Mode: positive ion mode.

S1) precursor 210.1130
84.080[10] (C5H10N+)
103.987[10]
119.047[7]
121.068[8]
123.053[10]
136.077[100] (C8H10NO+ loss of C3H6O2)
150.994[8]
151.063[7]
156.081[6] (C11H10N+ loss of 3 H2O)
161.017[7]
167.095[5]
174.977[5]
175.114[7]
193.059[7]
193.089[15]
193.128[8]
201.003[8]
210.116[33]
Assignment: Ion C11H16NO3+, likely [M+H]+ of C11H15NO3; structure open. RT = 84 s.
Chance of each structure for C11H15NO3 [M+H]+: Tyrosine ethyl ester, CCOC(=O)C(N)Cc1ccc(O)cc1, p=13%; none of these, p=87%

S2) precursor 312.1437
120.081[9] (C8H10N+)
121.090[5]
130.078[5]
132.076[5]
134.051[5]
136.075[5]
145.071[10]
149.059[10] (C9H9O2+)
174.986[4]
194.201[4]
248.128[24] (C14H18NO3+ loss of CH2O2 + H2O)
249.136[4]
276.097[5]
276.125[19] (C15H18NO4+ loss of 2 H2O)
293.132[5]
294.135[100] (C15H20NO5+ loss of H2O)
295.139[13]
312.146[5] (precursor)
Assignment: Ion C15H22NO6+, likely [M+H]+ of C15H21NO6; structure open. RT = 52 s.
Chance of each structure for C15H21NO6 [M+H]+: CC1OC(O)(CNC(Cc2ccccc2)C(=O)O)C(O)C1O (in silico), p=14%; CC1OC(O)C(NC(Cc2ccccc2)C(=O)O)C(O)C1O (in silico), p=3%; none of these, p=83%

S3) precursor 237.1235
118.054[7]
120.082[23] (C8H10N+)
126.106[6]
131.049[6] (C9H7O+)
166.087[100] (C9H12NO2+ loss of C3H5NO)
166.114[8]
167.084[13]
171.973[7]
178.096[6]
182.078[6]
190.125[28]
191.073[8]
191.118[10] (C11H15N2O+ loss of CH2O2)
192.038[13]
211.025[6]
213.925[12]
231.935[6]
237.124[30] (precursor)
Assignment: Ion C12H17N2O3+, likely [M+H]+ of C12H16N2O3; structure open. Class: Carboxylic acids and derivatives. RT = 58 s.
Chance of each structure for C12H16N2O3 [M+H]+: Ala-phe, CC(N)C(=O)NC(Cc1ccccc1)C(=O)O, p=22%; beta-Ala-Phe, NCCC(=O)NC(Cc1ccccc1)C(=O)O, p=11%; none of these, p=67%

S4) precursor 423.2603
86.098[4]
116.073[6]
126.058[4]
180.996[2]
183.151[22] (C10H19N2O+)
184.156[4]
211.146[51] (C11H19N2O2+)
212.150[8]
213.125[47] (C10H17N2O3+)
214.124[3] (C14H16NO+)
285.079[3]
308.198[10] (C16H26N3O3+)
310.179[24]
311.182[8]
343.058[3]
344.077[2]
417.743[4]
423.261[100] (precursor)
Assignment: Ion C21H35N4O5+, likely [M+H]+ of C21H34N4O5; structure open. Class: Polypeptides. RT = 112 s.
Chance of each structure for C21H34N4O5 [M+H]+: CC(C)CC(N)C(=O)N1CCCC1C(=O)N1CCCC1C(=O)N1CCCC1C(=O)O (in silico), p=10%; CCC(C)C(N)C(=O)N1CCCC1C(=O)N1CCCC1C(=O)N1CCCC1C(=O)O (in silico), p=9%; none of these, p=81%

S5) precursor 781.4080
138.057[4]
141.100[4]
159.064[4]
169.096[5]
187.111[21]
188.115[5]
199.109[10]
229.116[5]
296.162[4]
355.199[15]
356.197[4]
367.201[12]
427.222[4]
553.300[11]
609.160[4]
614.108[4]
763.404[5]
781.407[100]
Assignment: Not annotated. RT = 121 s

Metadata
Sample origin: Homo sapiens
Mass spectrometer: impact
Sample: extract: ethanol-water (9:1); time: day 2; method: C18 reverse phase, ESI positive, Maxis Impact HD; clinical group: healthy; material: feces
Title: Malawi Legume Study
